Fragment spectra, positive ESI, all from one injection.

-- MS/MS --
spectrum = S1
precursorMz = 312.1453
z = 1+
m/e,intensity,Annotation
70.0660,230,C4H8N+
72.0816,57,C4H10N+
81.0342,99,C5H5O+
84.0452,80,C4H6NO+
84.0817,139,C5H10N+
86.0973,50,C5H12N+
88.0402,69,C3H6NO2+
96.0816,55,C6H10N+
97.0291,75,C5H5O2+
99.0447,55,C5H7O2+
102.0557,71,C4H8NO2+
110.0716,107,C5H8N3+
111.0445,67,C6H7O2+
116.0709,67,C5H10NO2+
117.0553,58,
127.0398,44,
130.0866,51,C6H12NO2+
137.0464,155,C5H5N4O+
138.0556,47,C7H8NO2+
144.1025,59,
155.0817,59,C7H11N2O2+
164.1066,43,
165.1114,60,
168.0515,55,C5H6N5O2+
174.0770,71,
178.1345,430,
180.1021,57,C10H14NO2+
213.0995,50,
222.1252,68,
247.0976,45,
266.1146,115,
267.1714,46,
294.1004,54,
294.1362,207,C16H16N5O+ (loss of H2O)
295.1312,99,
312.1465,999,precursor
Result: Precursor ion composition C16H18N5O2+; no structure assigned. Retention time: 5.0 min.

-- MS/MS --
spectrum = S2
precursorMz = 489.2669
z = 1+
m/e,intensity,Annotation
69.0342,49,C4H5O+
70.0660,185,C4H8N+
72.0817,50,C4H10N+
73.0293,64,C3H5O2+
84.0453,101,C4H6NO+
84.0816,207,C5H10N+
85.0291,74,C4H5O2+
97.0291,70,C5H5O2+
102.0557,72,C4H8NO2+
110.0721,119,C5H8N3+
116.0713,221,C5H10NO2+
129.0668,50,C5H9N2O2+
129.1028,387,C6H13N2O+
144.0661,225,C6H10NO3+
154.0871,50,C8H12NO2+
156.0779,51,C6H10N3O2+
173.0926,108,C7H13N2O3+
174.0960,73,
195.1133,999,C10H15N2O2+
201.1246,62,C9H17N2O3+
218.1507,291,C9H20N3O3+
240.1350,229,C11H18N3O3+
284.1618,156,C13H22N3O4+
309.1116,51,
319.1646,56,
327.1224,90,
329.1830,81,C14H25N4O5+
357.1704,51,
363.1759,61,
383.1940,127,C17H27N4O6+
406.1988,51,
418.2018,67,
436.2099,63,
471.2023,52,
471.2616,69,
472.2428,174,C20H34N5O8+ (loss of NH3)
Result: C20H37N6O8+; most likely C20H36N6O8 as [M+H]+. No structure assigned. Class: Carboxylic acids and derivatives. (p = 0.96). Retention time: 5.0 min.

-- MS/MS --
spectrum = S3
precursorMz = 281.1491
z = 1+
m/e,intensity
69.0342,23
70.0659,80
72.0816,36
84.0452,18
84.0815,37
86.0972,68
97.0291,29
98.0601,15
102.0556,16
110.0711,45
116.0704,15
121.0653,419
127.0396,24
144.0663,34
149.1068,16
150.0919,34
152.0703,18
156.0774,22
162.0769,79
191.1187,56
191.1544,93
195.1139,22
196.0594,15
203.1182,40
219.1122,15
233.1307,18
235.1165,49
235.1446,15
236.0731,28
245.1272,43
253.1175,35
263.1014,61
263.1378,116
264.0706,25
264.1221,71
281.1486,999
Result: Unknown. Retention time: 5.0 min.

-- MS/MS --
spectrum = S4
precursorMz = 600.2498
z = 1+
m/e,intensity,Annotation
69.0347,54,C4H5O+
70.0660,39,
73.0296,36,
85.0292,263,C4H5O2+
86.0973,113,C5H12N+
88.0405,36,
97.0292,98,C5H5O2+
109.0296,32,
110.0719,53,
127.0395,105,C6H7O3+
132.1024,197,C6H14NO2+
144.1021,78,C7H14NO2+
145.0504,88,C6H9O4+
210.1131,215,C11H16NO3+
212.1299,37,
230.1397,290,C11H20NO4+
234.0988,35,
248.1505,108,C11H22NO5+
258.1345,508,C12H20NO5+
276.1451,999,C12H22NO6+
420.1873,31,
438.2038,56,
600.2433,65,
Result: Ion formula C24H42NO16+; adduct and structure open. (p = 0.99). Retention time: 5.0 min.

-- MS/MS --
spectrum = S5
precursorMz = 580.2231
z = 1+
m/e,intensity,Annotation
57.0344,124,C3H5O+
61.0292,44,C2H5O2+
69.0342,66,C4H5O+
70.0658,65,C4H8N+
73.0293,373,C3H5O2+
84.0453,42,C4H6NO+
84.0814,34,
85.0290,102,C4H5O2+
97.0292,394,C5H5O2+
110.0720,75,
115.0398,306,C5H7O3+
130.0504,34,
133.0500,70,C5H9O4+
166.0869,679,C9H12NO2+
184.0975,999,C9H14NO3+
211.0605,32,
229.0716,38,
238.0707,33,
316.1401,132,C14H22NO7+
448.1836,36,
562.2361,39,
580.2297,157,precursor
Result: Tentative composition C24H38NO15+. (p = 0.51). Retention time: 5.0 min.

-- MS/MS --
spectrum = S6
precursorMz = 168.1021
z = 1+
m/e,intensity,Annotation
105.0706,124,C8H9+ (loss of CH5NO2)
107.0498,346,C7H7O+ (loss of C2H7NO)
121.0654,999,C8H9O+ (loss of CH5NO)
133.0655,69,C9H9O+ (loss of H2O + NH3)
140.0712,60,C7H10NO2+ (loss of C2H4)
150.0553,98,
150.0919,76,C9H12NO+ (loss of H2O)
151.0758,465,C9H11O2+ (loss of NH3)
168.1026,223,precursor
Result: Ion formula C9H14NO2+; adduct and structure open. (p = 1.00). Retention time: 5.1 min.

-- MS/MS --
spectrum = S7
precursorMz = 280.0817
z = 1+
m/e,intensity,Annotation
70.0660,51,C4H8N+
72.0816,57,
84.0815,38,
86.0973,74,
96.0451,60,C5H6NO+
111.0448,32,
123.0448,34,
127.0396,42,C6H7O3+
136.0399,115,C7H6NO2+
154.0504,999,C7H8NO3+
155.0542,30,
234.1335,33,
262.1226,31,
280.0808,32,precursor
Result: Tentative composition C13H14NO6+. (p = 0.72). Retention time: 5.1 min.

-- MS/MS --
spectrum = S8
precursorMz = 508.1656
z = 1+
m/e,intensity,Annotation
57.0343,68,C3H5O+
70.0660,201,C4H8N+
72.0817,97,C4H10N+
73.0292,184,C3H5O2+
81.0343,80,C5H5O+
84.0451,190,C4H6NO+
84.0815,87,C5H10N+
85.0291,144,C4H5O2+
86.0974,106,C5H12N+
96.0448,61,C5H6NO+
97.0291,392,C5H5O2+
102.0555,70,C4H8NO2+
109.0288,66,C6H5O2+
110.0718,182,
115.0397,107,C5H7O3+
127.0395,74,C6H7O3+
130.0504,999,C5H8NO3+
137.0603,61,C8H9O2+
138.0555,77,C7H8NO2+
142.0506,112,C6H8NO3+
148.0605,60,C5H10NO4+
156.0772,92,
180.0659,158,C9H10NO3+
208.0609,108,C10H10NO4+
226.0719,887,C10H12NO5+
244.0809,260,
286.0947,102,
328.1028,78,
328.1421,70,
340.1396,66,C16H22NO7+
346.1512,97,C15H24NO8+
358.1512,96,C16H24NO8+
364.1626,61,C15H26NO9+
376.1654,66,
472.1797,94,
490.1983,304,
Result: Ion formula C20H30NO14+; adduct and structure open. (p = 0.96). Retention time: 5.1 min.

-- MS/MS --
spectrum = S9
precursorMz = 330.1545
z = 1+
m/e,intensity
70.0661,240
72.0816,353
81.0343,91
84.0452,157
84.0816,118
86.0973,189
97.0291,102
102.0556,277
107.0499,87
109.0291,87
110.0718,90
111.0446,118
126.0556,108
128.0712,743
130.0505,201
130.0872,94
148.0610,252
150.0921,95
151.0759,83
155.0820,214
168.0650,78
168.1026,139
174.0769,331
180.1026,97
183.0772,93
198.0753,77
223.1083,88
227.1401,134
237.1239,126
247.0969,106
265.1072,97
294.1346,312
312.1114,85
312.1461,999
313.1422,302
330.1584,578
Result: Unknown. Retention time: 5.1 min.

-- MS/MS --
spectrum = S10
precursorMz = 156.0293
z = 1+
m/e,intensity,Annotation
110.0606,14,
110.0718,22,
128.0347,157,C5H6NO3+ (loss of CO)
128.0710,21,
138.0190,390,C6H4NO3+ (loss of H2O)
138.0748,22,
156.0295,999,precursor
Result: C6H6NO4+; most likely C6H5NO4 as [M+H]+. No structure assigned. (p = 0.87). Retention time: 5.1 min.

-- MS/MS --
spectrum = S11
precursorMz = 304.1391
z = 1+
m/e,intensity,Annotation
69.0344,55,C4H5O+
70.0660,93,C4H8N+
72.0816,505,C4H10N+
81.0343,58,C5H5O+
84.0816,137,C5H10N+
85.0292,139,C4H5O2+
86.0972,82,C5H12N+
97.0292,50,C5H5O2+
102.0920,68,C5H12NO+
114.0921,79,C6H12NO+
115.0396,54,C5H7O3+
118.0869,179,C5H12NO2+
124.0399,182,C6H6NO2+
125.0476,50,
127.0395,137,C6H7O3+
130.0868,353,C6H12NO2+
142.0504,223,C6H8NO3+
144.1024,54,C7H14NO2+
145.0500,104,C6H9O4+
180.1026,321,C10H14NO2+
187.0609,68,C8H11O5+
187.1085,92,
196.0974,147,C10H14NO3+
198.1130,216,C10H16NO3+
201.1240,103,
208.0972,128,C11H14NO3+ (loss of C2H8O4)
209.1291,123,
216.1241,90,C10H18NO4+ (loss of C3H4O3)
226.1083,230,C11H16NO4+ (loss of C2H6O3)
240.1238,97,C12H18NO4+ (loss of CH2O2 + H2O)
244.1188,80,C11H18NO5+ (loss of C2H4O2)
258.1342,999,C12H20NO5+ (loss of CH2O2)
262.1294,72,C11H20NO6+ (loss of C2H2O)
276.1451,63,C12H22NO6+ (loss of CO)
286.1305,160,C13H20NO6+ (loss of H2O)
304.1390,228,precursor
Result: Ion formula C13H22NO7+; adduct and structure open. (p = 0.99). Retention time: 5.1 min.

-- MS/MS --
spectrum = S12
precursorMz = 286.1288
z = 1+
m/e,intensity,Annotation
69.0344,60,C4H5O+
70.0660,301,C4H8N+
72.0817,189,C4H10N+
81.0343,85,C5H5O+
84.0452,84,C4H6NO+
84.0816,130,C5H10N+
85.0293,62,C4H5O2+
86.0971,81,C5H12N+
97.0292,145,C5H5O2+
110.0713,80,
112.0512,121,
112.0759,54,C6H10NO+
124.0399,70,C6H6NO2+
127.0398,81,C6H7O3+
129.1024,61,
130.0867,101,C6H12NO2+
142.0506,65,C6H8NO3+
143.0823,144,
144.1021,75,C7H14NO2+
168.0657,102,C8H10NO3+
169.0699,128,
180.1027,148,C10H14NO2+
196.0968,62,C10H14NO3+ (loss of C3H6O3)
198.1127,97,C10H16NO3+ (loss of C3H4O3)
208.0959,60,
226.1075,121,C11H16NO4+ (loss of C2H4O2)
238.1069,65,
240.1304,118,
241.1165,65,
242.0930,266,
250.1067,124,
251.1022,113,
268.0812,114,
268.1178,264,
269.1125,147,
286.1292,999,precursor
Result: Ion formula C13H20NO6+; adduct and structure open. Another ion of the same compound would help confirm this. (p = 0.95). Retention time: 5.1 min.

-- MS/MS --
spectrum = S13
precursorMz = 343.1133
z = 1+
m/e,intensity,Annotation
70.0660,347,C4H8N+
72.0816,73,C4H10N+
97.0292,68,C5H5O2+
129.1028,36,
130.0506,30,
147.0769,93,C5H11N2O3+
168.0660,999,C8H10NO3+
169.1341,319,
173.0927,121,C7H13N2O3+
196.0610,132,C9H10NO4+
197.1289,132,C10H17N2O2+
244.1300,426,
297.1096,350,C13H17N2O6+ (loss of CH2O2)
325.1039,105,C14H17N2O7+ (loss of H2O)
325.1428,45,
343.1135,431,precursor
Result: C14H19N2O8+; most likely C14H18N2O8 as [M+H]+. No structure assigned. Class: Carboxylic acids and derivatives. (p = 0.95). Retention time: 5.1 min.

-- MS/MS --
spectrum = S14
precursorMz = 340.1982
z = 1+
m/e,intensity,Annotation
70.0660,337,C4H8N+
81.0343,54,C5H5O+
86.0972,114,C5H12N+
110.0719,240,C5H8N3+
115.0872,88,C5H11N2O+
156.0773,999,C6H10N3O2+
157.1340,176,C8H17N2O+
198.1244,82,C9H16N3O2+
207.1133,40,C11H15N2O2+
226.1194,246,C10H16N3O3+
269.1614,41,C12H21N4O3+ (loss of C3H5NO)
322.1356,82,
Result: C15H26N5O4+; most likely C15H25N5O4 as [M+H]+. No structure assigned. (p = 0.98). Retention time: 5.1 min.

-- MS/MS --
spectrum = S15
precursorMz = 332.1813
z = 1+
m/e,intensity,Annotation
69.0343,37,
70.0660,274,C4H8N+
72.0816,999,C4H10N+
73.0292,43,C3H5O2+
81.0344,62,C5H5O+
84.0452,101,C4H6NO+
84.0817,66,C5H10N+
85.0291,42,C4H5O2+
86.0972,77,C5H12N+
97.0290,65,C5H5O2+
110.0721,72,C5H8N3+
111.0447,256,C6H7O2+
116.0710,62,C5H10NO2+
129.1026,37,
130.0503,85,C5H8NO3+
147.0770,65,C5H11N2O3+
148.0508,140,C7H6N3O+
152.0707,54,C8H10NO2+
158.1187,114,C8H16NO2+
159.0773,63,C6H11N2O3+
170.0815,83,C8H12NO3+
171.1499,736,C9H19N2O+
182.0824,56,C9H12NO3+
183.1142,38,
199.1446,138,C10H19N2O2+
200.0921,102,C9H14NO4+
225.1231,41,
233.1137,114,C9H17N2O5+ (loss of C5H9NO)
234.1245,37,
241.0836,41,
268.1302,98,C12H18N3O4+ (loss of C2H8O2)
270.0978,45,
284.1130,72,
286.1402,146,C12H20N3O5+ (loss of C2H6O)
296.1163,43,
314.1234,212,
Result: C14H26N3O6+; most likely C14H25N3O6 as [M+H]+. No structure assigned. (p = 1.00). Retention time: 5.1 min.

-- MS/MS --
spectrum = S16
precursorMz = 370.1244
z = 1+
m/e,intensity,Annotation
70.0660,135,C4H8N+
72.0814,47,C4H10N+
81.0342,48,C5H5O+
84.0452,999,C4H6NO+
84.0817,62,C5H10N+
85.0293,46,C4H5O2+
86.0971,44,C5H12N+
97.0292,42,C5H5O2+
102.0557,606,C4H8NO2+
110.0719,86,C5H8N3+
111.0448,32,
129.0663,72,C5H9N2O2+
130.0505,261,C5H8NO3+
136.0764,34,
148.0610,33,
156.0776,59,C6H10N3O2+
167.0822,162,C8H11N2O2+
179.1182,66,C10H15N2O+
195.0771,327,C9H11N2O3+
207.1133,62,C11H15N2O2+
208.0808,56,
209.0939,32,
209.1289,45,C11H17N2O2+
213.0876,246,C9H13N2O4+
223.0725,119,C10H11N2O4+
237.1237,34,
241.0828,942,C10H13N2O5+
259.0936,114,C10H15N2O6+
304.1669,130,
306.1111,97,
310.1413,46,
324.1217,123,C14H18N3O6+ (loss of CH2O2)
352.1132,66,
352.1562,99,
Result: Ion formula C15H20N3O8+; adduct and structure open. (p = 0.97). Retention time: 5.1 min.

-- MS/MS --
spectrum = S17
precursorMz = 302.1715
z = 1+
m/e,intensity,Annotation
57.0343,79,C3H5O+
61.0293,32,
70.0660,166,C4H8N+
72.0816,67,C4H10N+
73.0292,218,C3H5O2+
81.0344,35,
84.0817,35,
86.0972,34,
90.0557,52,C3H8NO2+
110.0719,85,C5H8N3+
111.0446,54,C6H7O2+
116.0712,50,C5H10NO2+
130.0503,43,C5H8NO3+
130.0866,32,
134.0605,212,C8H8NO+
140.0710,41,C7H10NO2+
152.0710,422,C8H10NO2+
156.0776,42,C6H10N3O2+
169.1339,37,
170.0816,999,C8H12NO3+
185.0924,41,C8H13N2O3+
203.1029,192,C8H15N2O4+ (loss of C5H9NO)
238.1081,321,C12H16NO4+ (loss of CH8N2O)
254.1029,315,
256.1310,31,
266.1025,97,
284.1134,840,
284.1460,48,
285.1142,57,
Result: C13H24N3O5+; most likely C13H23N3O5 as [M+H]+. No structure assigned. (p = 0.97). Retention time: 5.2 min.

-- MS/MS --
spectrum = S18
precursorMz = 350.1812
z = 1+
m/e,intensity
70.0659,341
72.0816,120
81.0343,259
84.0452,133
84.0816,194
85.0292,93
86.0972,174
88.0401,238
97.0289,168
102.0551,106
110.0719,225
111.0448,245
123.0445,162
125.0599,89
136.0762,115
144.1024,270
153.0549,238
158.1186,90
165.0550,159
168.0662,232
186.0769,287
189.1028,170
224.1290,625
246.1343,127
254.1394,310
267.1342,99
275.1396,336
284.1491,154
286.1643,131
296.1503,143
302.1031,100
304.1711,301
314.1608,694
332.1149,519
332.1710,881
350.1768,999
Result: Unassigned. Retention time: 5.2 min.

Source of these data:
Source given for the study: cereal vinegar sediment (food)
Instrument: Q Exactive HF-X
Method: positive mode, HSS T3, Q Exactive HF-X
Extract: 80% methanol
Material: cereal vinegar sediment
Study: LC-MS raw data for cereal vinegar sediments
